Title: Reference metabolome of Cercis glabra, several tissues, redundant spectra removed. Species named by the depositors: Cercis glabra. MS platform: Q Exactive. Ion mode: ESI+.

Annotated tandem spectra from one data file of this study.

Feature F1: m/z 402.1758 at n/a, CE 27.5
79.055 16 C6H7+
97.065 100 C6H9O+
119.086 37 C9H11+
123.044 21 C7H7O2+
131.049 13 C9H7O+
163.039 19 C9H7O3+
175.075 83 C11H11O2+
177.054 37 C10H9O3+
191.034 13 C10H7O4+
195.055 21
201.090 24 C13H13O2+
213.066 42
219.101 28 C13H15O3+
229.086 45
245.080 43
263.091 14
267.049 26
273.075 34 C15H13O5+
289.107 57 C16H17O5+
291.085 27 C15H15O6+
301.082 14
307.118 15 C16H19O6+ (C2H9NO3 lost)
309.096 19 C15H17O7+ (C3H11NO2 lost)
317.102 17 C17H17O6+ (CH11NO3 lost)
321.133 15 C17H21O6+ (CH7NO3 lost)
335.112 59 C17H19O7+ (CH9NO2 lost)
353.122 13
367.137 14 C18H23O8+ (H2O + NH3 lost)
Call: C18H28NO9+; most likely C18H24O9 as [M+NH4]+. No structure assigned.
Structure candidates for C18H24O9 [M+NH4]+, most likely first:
spicatolide G, COCC1=C2C(OC(C)=O)CC3(C)OC2(OC1=O)C(O)C1(C)CCC3(O)O1: 0.13
not listed: 0.87

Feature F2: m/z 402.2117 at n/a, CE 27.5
55.055 12 C4H7+
57.034 14 C3H5O+
71.050 74 C4H7O+
81.070 7 C6H9+
83.050 33 C5H7O+
85.029 100 C4H5O2+
91.055 7 C7H7+
93.070 13 C7H9+
95.086 7 C7H11+
105.070 9 C8H9+
107.086 16 C8H11+
111.044 10 C6H7O2+
119.086 7 C9H11+
121.065 9 C8H9O+
123.080 23 C8H11O+
125.060 7 C7H9O2+
129.055 46 C6H9O3+
133.101 16 C10H13+
135.117 7 C10H15+
137.060 7 C8H9O2+
147.065 12 C6H11O4+
149.060 6 C9H9O2+
151.075 11 C9H11O2+
167.070 16 C9H11O3+
175.112 10 C12H15O+
221.117 31 C13H17O3+
222.149 8 C13H20NO2+
240.159 12 C13H22NO3+
Call: C19H32NO8+; most likely C19H28O8 as [M+NH4]+. No structure assigned.

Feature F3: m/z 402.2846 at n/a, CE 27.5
55.055 40 C4H7+
57.034 44 C3H5O+
67.055 89 C5H7+
69.071 45 C5H9+
79.055 78 C6H7+
81.070 100 C6H9+
83.050 26 C5H7O+
83.086 17 C6H11+
91.055 57 C7H7+
93.070 94 C7H9+
95.049 25 C6H7O+
95.086 45 C7H11+
97.065 27 C6H9O+
105.070 55 C8H9+
107.086 41 C8H11+
117.070 23 C9H9+
119.086 36 C9H11+
121.101 19 C9H13+
131.085 26 C10H11+
133.101 29 C10H13+
135.117 22 C10H15+
145.101 21 C11H13+
149.133 15 C11H17+
159.117 17 C12H15+
255.159 35 C14H23O4+
269.174 51 C15H25O4+
275.200 22 C18H27O2+
349.236 19
Call: C21H40NO6+; most likely C21H36O6 as [M+NH4]+. No structure assigned.

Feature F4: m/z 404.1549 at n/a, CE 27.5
61.029 4 C2H5O2+
69.034 11 C4H5O+
81.034 5 C5H5O+
85.029 28 C4H5O2+
89.039 4
91.055 21 C7H7+
95.049 3
97.029 9 C5H5O2+
99.044 2
107.049 5 C7H7O+
109.028 3
117.034 8 C8H5O+
119.049 40 C8H7O+
121.065 4
127.039 6 C6H7O3+
135.044 14 C8H7O2+
145.028 10 C9H5O2+
145.049 4
147.044 39 C9H7O2+
157.040 4
163.039 53 C9H7O3+
167.070 6 C9H11O3+
175.039 56 C10H7O3+
179.070 4
180.086 4 C6H14NO5+
192.041 21 C10H8O4+•
207.065 100 C11H11O4+
225.075 35 C11H13O5+
Call: C17H26NO10+; most likely C17H22O10 as [M+NH4]+. No structure assigned.
Structure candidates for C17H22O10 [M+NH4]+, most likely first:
Sinapic acid O-glucoside, COc1cc(C=CC(=O)O)cc(OC)c1OC1OC(CO)C(O)C(O)C1O: 0.49
Sinapoylhexoside, COc1cc(C=CC(=O)OC2OC(CO)C(O)C(O)C2O)cc(OC)c1O: 0.18
not listed: 0.33

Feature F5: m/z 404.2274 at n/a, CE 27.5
81.070 5 C6H9+
85.029 23 C4H5O2+
91.055 9 C7H7+
93.070 5 C7H9+
95.086 5 C7H11+
105.070 21 C8H9+
107.086 17 C8H11+
109.065 9 C7H9O+
109.101 7 C8H13+
119.086 28 C9H11+
121.101 6 C9H13+
123.080 10 C8H11O+
123.117 10 C9H15+
131.086 6 C10H11+
133.065 12 C9H9O+
133.101 5 C10H13+
135.080 4 C9H11O+
135.116 4 C10H15+
137.096 36 C9H13O+
145.101 24 C11H13+
147.080 4
147.117 39 C11H15+
156.093 7
161.132 5 C12H17+
171.116 5 C13H15+
189.127 100 C13H17O+
207.138 16 C13H19O2+
225.149 5 C13H21O3+
Call: C19H34NO8+; most likely C19H30O8 as [M+NH4]+. No structure assigned. Likely class: Prenol lipids.

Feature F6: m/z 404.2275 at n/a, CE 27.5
67.055 1
69.034 1
79.055 1
81.070 1
83.050 2
85.029 5 C4H5O2+
93.070 1
95.086 3
97.029 1
97.065 2
99.044 2
105.070 1
107.086 2
109.065 2
119.086 2
121.101 5 C9H13+
123.080 100 C8H11O+
135.117 1
147.044 5 C9H7O2+
147.117 1
149.096 2
151.111 2
163.112 1
165.054 4
167.107 2
181.122 7 C11H17O2+
207.138 3
225.148 10 C13H21O3+
Call: C19H34NO8+; most likely C19H30O8 as [M+NH4]+. No structure assigned.
Structure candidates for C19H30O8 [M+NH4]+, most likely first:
CC1=CC(=O)CC(C)(C)C1C1OC1C(C)OC1OC(CO)C(O)C(O)C1O (in silico): 0.07
CC(=O)CCC1=C(C)C(=O)C(OC2OC(CO)C(O)C(O)C2O)CC1(C)C: 0.06
not listed: 0.87

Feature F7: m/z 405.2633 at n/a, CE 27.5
55.055 2
57.071 23 C4H9+
63.980 2
67.055 13 C5H7+
67.921 2
69.071 27 C5H9+
71.050 5 C4H7O+
71.086 17 C5H11+
81.070 3
83.086 3
95.086 3
98.854 2
107.086 2
109.101 57 C8H13+
120.105 3
121.029 5 C7H5O2+
121.064 2
126.990 2
127.112 70 C8H15O+
149.023 100 C8H5O3+
Call: C24H37O5+; most likely C24H36O5 as [M+H]+. No structure assigned. Likely class: Benzene and substituted derivatives.

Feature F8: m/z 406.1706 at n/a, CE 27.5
79.055 9 C6H7+
85.029 13 C4H5O2+
91.055 9 C7H7+
93.070 13 C7H9+
95.086 9 C7H11+
105.070 15 C8H9+
107.086 54 C8H11+
119.085 9 C9H11+
121.065 12 C8H9O+
121.101 13 C9H13+
123.044 9 C7H7O2+
123.080 15 C8H11O+
131.085 30 C10H11+
133.101 11 C10H13+
135.080 52 C9H11O+
139.075 35 C8H11O2+
145.101 11 C11H13+
149.096 9 C10H13O+
153.018 19 C7H5O4+
163.075 64 C10H11O2+
167.070 100 C9H11O3+
173.132 9 C13H17+
191.070 15 C11H11O3+
191.143 9 C13H19O+
209.081 17 C11H13O4+
209.117 25 C12H17O3+
209.153 11
227.091 73 C11H15O5+
Call: C17H28NO10+; most likely C17H24O10 as [M+NH4]+. No structure assigned.

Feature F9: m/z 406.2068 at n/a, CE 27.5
71.050 14 C4H7O+
79.055 19 C6H7+
85.029 15 C4H5O2+
91.055 15 C7H7+
93.070 26 C7H9+
95.086 14 C7H11+
105.070 25 C8H9+
107.086 86 C8H11+
121.065 31 C8H9O+
121.101 28 C9H13+
123.044 22 C7H7O2+
123.080 18 C8H11O+
127.039 16 C6H7O3+
131.085 91 C10H11+
135.080 52 C9H11O+
139.075 36 C8H11O2+
145.101 25 C11H13+
149.096 40 C10H13O+
153.018 50 C7H5O4+
163.075 63 C10H11O2+
163.111 15 C11H15O+
167.070 100 C9H11O3+
173.132 19 C13H17+
191.106 23 C12H15O2+
191.143 16 C13H19O+
209.083 19
209.117 84 C12H17O3+
227.091 63 C11H15O5+
Call: C18H32NO9+; most likely C18H28O9 as [M+NH4]+. No structure assigned.
Structure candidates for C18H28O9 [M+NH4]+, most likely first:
beta-Glucopyranosyl-11-hydroxyjasmonic acid, CC(C=CCC1C(=O)CCC1CC(=O)O)OC1OC(CO)C(O)C(O)C1O: 0.07
CC=CC(CC1C(=O)CCC1CC(=O)O)OC1OC(CO)C(O)C(O)C1O: 0.06
12:4+3O fatty acyl hexoside, O=C(O)CC1CCC(=O)C1CC=CCCOC1OC(CO)C(O)C(O)C1O: 0.06
O=C(O)CC1CCC(=O)C1CC=CCCOC1C(CO)OC(O)C(O)C1O: 0.05
not listed: 0.76

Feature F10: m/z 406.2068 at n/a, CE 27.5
67.055 2
69.071 7 C5H9+
71.050 10 C4H7O+
79.055 14 C6H7+
81.070 3
83.050 3
85.029 3
91.055 8 C7H7+
93.070 16 C7H9+
95.050 2
105.070 12 C8H9+
107.049 5 C7H7O+
107.086 26 C8H11+
117.070 3
119.086 4 C9H11+
121.065 18 C8H9O+
121.101 15 C9H13+
131.085 98 C10H11+
145.101 25 C11H13+
149.059 3
149.096 46 C10H13O+
153.054 6 C8H9O3+
163.111 16 C11H15O+
165.091 2
167.070 2
173.096 3
191.106 25 C12H15O2+
209.117 100 C12H17O3+
Call: C18H32NO9+; most likely C18H28O9 as [M+NH4]+. No structure assigned.
Structure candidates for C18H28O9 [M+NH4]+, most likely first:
CC=CC(CC1C(=O)CCC1CC(=O)O)OC1OC(CO)C(O)C(O)C1O: 0.14
beta-Glucopyranosyl-11-hydroxyjasmonic acid, CC(C=CCC1C(=O)CCC1CC(=O)O)OC1OC(CO)C(O)C(O)C1O: 0.14
O=C(O)CC1CCC(=O)C1CCC=CCOC1OC(CO)C(O)C(O)C1O: 0.09
O=C(O)CC1CCC(=O)C1CC=CCCOC1C(CO)OC(O)C(O)C1O: 0.05
not listed: 0.58

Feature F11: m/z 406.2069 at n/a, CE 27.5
67.055 21 C5H7+
69.034 10 C4H5O+
71.050 20 C4H7O+
79.055 23 C6H7+
85.029 33 C4H5O2+
85.065 100 C5H9O+
91.054 15 C7H7+
93.070 20 C7H9+
97.029 8
105.070 20 C8H9+
107.049 10 C7H7O+
107.086 32 C8H11+
111.044 14 C6H7O2+
119.086 22 C9H11+
121.065 14 C8H9O+
121.101 24 C9H13+
129.069 8 C10H9+
131.085 85 C10H11+
137.096 11 C9H13O+
145.101 35 C11H13+
149.096 78 C10H13O+
163.111 25 C11H15O+
165.091 14 C10H13O2+
167.106 40 C10H15O2+
173.096 8 C12H13O+
191.106 56 C12H15O2+
209.117 60 C12H17O3+
227.127 100 C12H19O4+
Call: [M+NH4]+, C18H28O9, O=C(O)CC1CCC(=O)C1CC=CCCOC1OC(CO)C(O)C(O)C1O, 12:4+3O fatty acyl hexoside [level 2] Isomers are not excluded.

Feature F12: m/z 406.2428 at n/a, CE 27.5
55.055 34 C4H7+
81.070 36 C6H9+
83.050 25 C5H7O+
83.086 22 C6H11+
85.029 34 C4H5O2+
85.065 27 C5H9O+
93.070 25 C7H9+
97.065 21 C6H9O+
105.070 33 C8H9+
107.086 48 C8H11+
109.065 48 C7H9O+
109.101 45 C8H13+
119.085 25 C9H11+
121.101 45 C9H13+
123.117 19 C9H15+
131.085 41 C10H11+
133.101 61 C10H13+
145.101 21 C11H13+
147.116 21 C11H15+
149.096 20 C10H13O+
149.132 19 C11H17+
151.112 25 C10H15O+
167.143 32 C11H19O+
173.132 39 C13H17+
191.143 31 C13H19O+
209.153 100 C13H21O2+
227.127 27 C12H19O4+
227.163 21 C13H23O3+
Call: C19H36NO8+; most likely C19H32O8 as [M+NH4]+. No structure assigned.

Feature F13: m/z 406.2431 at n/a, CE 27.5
55.055 18 C4H7+
57.034 12 C3H5O+
71.050 46 C4H7O+
79.055 17 C6H7+
81.070 31 C6H9+
83.050 12 C5H7O+
85.029 54 C4H5O2+
91.055 13 C7H7+
93.070 30 C7H9+
95.086 25 C7H11+
105.070 55 C8H9+
107.086 100 C8H11+
109.101 27 C8H13+
119.086 79 C9H11+
121.101 49 C9H13+
127.075 15 C7H11O2+
133.101 27 C10H13+
135.116 12 C10H15+
147.117 12 C11H15+
148.112 57
151.075 25 C9H11O2+
161.132 99 C12H17+
179.143 35 C12H19O+
191.143 19 C13H19O+
207.138 59 C13H19O2+
209.154 37 C13H21O2+
225.149 29 C13H21O3+
227.164 17 C13H23O3+
Call: Composition C19H36NO8+; not identified further.

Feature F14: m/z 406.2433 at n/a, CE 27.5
55.055 14 C4H7+
57.071 12
69.071 17 C5H9+
79.055 20 C6H7+
81.070 83 C6H9+
83.050 47 C5H7O+
83.086 13 C6H11+
85.029 21 C4H5O2+
93.070 29 C7H9+
95.050 28 C6H7O+
95.086 20 C7H11+
97.065 18
105.070 13 C8H9+
107.086 57 C8H11+
109.065 100 C7H9O+
109.101 17 C8H13+
121.101 77 C9H13+
123.117 15 C9H15+
125.096 21 C8H13O+
133.101 29 C10H13+
135.081 12 C9H11O+
149.132 22 C11H17+
153.091 23
163.148 37
173.132 14 C13H17+
181.158 16
191.143 20 C13H19O+
209.153 88 C13H21O2+
Call: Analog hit: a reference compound | CC(O)C=CC1C(C)C(OC2OC(CO)C(O)C(O)C2O)C(O)CC1(C)C | [M+NH4]+ | delta -2.0157 | -H2. Likely C19H32O8, observed as [M+NH4]+. The scaffold is a hypothesis.

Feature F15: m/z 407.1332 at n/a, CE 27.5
55.055 2
67.055 3
69.034 1
69.070 1
81.070 3
83.050 9 C5H7O+
84.053 2
85.029 2
91.055 2
93.070 2
95.049 3
105.034 2
105.070 2
107.086 3
111.044 6 C6H7O2+
121.101 3
123.044 100 C7H7O2+
129.055 3
131.085 2
135.044 2
139.039 41 C7H7O3+
147.044 7 C9H7O2+
149.096 1
151.039 2
163.039 2
191.142 2
209.153 2
273.075 15 C15H13O5+
Call: C20H23O9+; most likely C20H22O9 as [M+H]+. No structure assigned.

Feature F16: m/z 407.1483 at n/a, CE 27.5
67.055 1
69.071 1
79.054 1
81.070 4 C6H9+
91.054 2
93.070 1
95.049 1
95.086 1
105.070 2
107.049 60 C7H7O+
107.086 1
109.101 1
119.086 1
151.039 2
161.059 1
168.056 1
169.065 1
171.044 1
195.116 1
197.059 4
225.054 4
226.062 1
227.989 1
239.070 1
241.049 2
257.080 100 C15H13O4+
389.243 1
407.150 8 C24H23O6+ precursor
Call: Composition C24H23O6+; not identified further.

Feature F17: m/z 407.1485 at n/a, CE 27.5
67.055 2
69.070 2
79.055 2
81.070 4
93.070 2
95.049 2
95.086 3
105.070 3
107.049 60 C7H7O+
107.086 2
135.116 1
137.059 2
141.069 2
151.039 4
161.059 1
163.039 1
169.064 2
171.043 2
183.080 2
197.059 3
203.070 2
225.054 3
239.069 1
241.049 5
257.080 100 C15H13O4+
407.149 8 C24H23O6+ precursor
Call: Composition C24H23O6+; not identified further.

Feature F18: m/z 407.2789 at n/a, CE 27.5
55.055 4 C4H7+
57.071 9 C4H9+
67.055 1
69.071 21 C5H9+
71.086 10 C5H11+
81.070 3
93.070 2
95.085 2
105.070 3
107.086 3
109.101 1
111.117 3
119.086 3
121.028 4 C7H5O2+
121.101 1
129.127 1
133.101 1
145.101 1
149.023 100 C8H5O3+
159.117 1
167.034 6 C8H7O4+
Call: Composition C24H39O5+; not identified further. Likely class: Benzene and substituted derivatives.

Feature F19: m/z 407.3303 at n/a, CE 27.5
55.055 24 C4H7+
67.055 32 C5H7+
69.071 22 C5H9+
71.050 26 C4H7O+
79.055 31 C6H7+
81.070 88 C6H9+
91.055 37 C7H7+
93.070 100 C7H9+
95.086 71 C7H11+
105.070 88 C8H9+
107.086 63 C8H11+
109.101 43 C8H13+
119.086 95 C9H11+
121.101 57 C9H13+
131.085 32 C10H11+
133.101 47 C10H13+
143.085 21 C11H11+
145.101 60 C11H13+
147.117 35 C11H15+
157.101 33 C12H13+
159.117 63 C12H15+
161.132 21 C12H17+
173.132 33 C13H17+
185.132 19 C14H17+
187.148 30 C14H19+
201.164 20 C15H21+
215.179 21 C16H23+
407.329 54 C29H43O+ precursor
Call: Composition C29H43O+; not identified further.

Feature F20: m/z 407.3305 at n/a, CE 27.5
67.055 26 C5H7+
69.070 21 C5H9+
71.050 19 C4H7O+
79.055 23 C6H7+
81.070 61 C6H9+
91.055 24 C7H7+
93.070 58 C7H9+
95.086 44 C7H11+
105.070 85 C8H9+
107.085 29 C8H11+
109.101 22 C8H13+
117.070 15 C9H9+
119.086 100 C9H11+
121.101 28 C9H13+
131.086 26 C10H11+
133.101 28 C10H13+
145.101 54 C11H13+
147.117 22 C11H15+
157.101 27 C12H13+
159.116 76 C12H15+
171.117 8 C13H15+
173.132 20 C13H17+
187.148 19 C14H19+
189.164 16 C14H21+
201.164 15 C15H21+
213.164 9 C16H21+
215.179 14 C16H23+
407.327 28 C29H43O+ precursor
Call: Composition C29H43O+; not identified further.

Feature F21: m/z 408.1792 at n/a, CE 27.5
55.055 57 C4H7+
58.996 23 C2H3S+
76.022 14 C2H6NS+
81.070 10 C6H9+
83.086 60 C6H11+
84.045 41 C4H6NO+
86.990 23 C3H3OS+
91.055 7 C7H7+
95.049 8 C6H7O+
105.070 8 C8H9+
107.086 10 C8H11+
116.017 100 C4H6NOS+
121.101 9 C9H13+
131.086 18 C10H11+
132.089 8
133.101 15 C10H13+
142.032 9 C6H8NOS+
144.011 44 C5H6NO2S+
149.096 8 C10H13O+
159.084 41 C8H15OS+
162.022 100 C5H8NO3S+
193.122 11 C12H17O2+
209.117 10 C12H17O3+
210.120 9
211.134 8
262.110 40 C11H20NO4S+
279.137 28 C11H23N2O4S+
333.146 11
Call: C16H30N3O7S+; most likely C16H29N3O7S as [M+H]+. No structure assigned.

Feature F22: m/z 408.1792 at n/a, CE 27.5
55.055 57 C4H7+
58.996 23 C2H3S+
76.022 14 C2H6NS+
81.070 10 C6H9+
83.086 60 C6H11+
84.045 41 C4H6NO+
86.990 23 C3H3OS+
91.055 7 C7H7+
95.049 8 C6H7O+
105.070 8 C8H9+
107.086 10 C8H11+
116.017 100 C4H6NOS+
121.101 9 C9H13+
131.086 18 C10H11+
132.089 8
133.101 15 C10H13+
142.032 9 C6H8NOS+
144.011 44 C5H6NO2S+
149.096 8 C10H13O+
159.084 41 C8H15OS+
162.022 100 C5H8NO3S+
193.122 11 C12H17O2+
209.117 10 C12H17O3+
210.120 9
211.134 8
262.110 40 C11H20NO4S+
279.137 28 C11H23N2O4S+
333.146 11
Call: C16H30N3O7S+; most likely C16H29N3O7S as [M+H]+. No structure assigned.
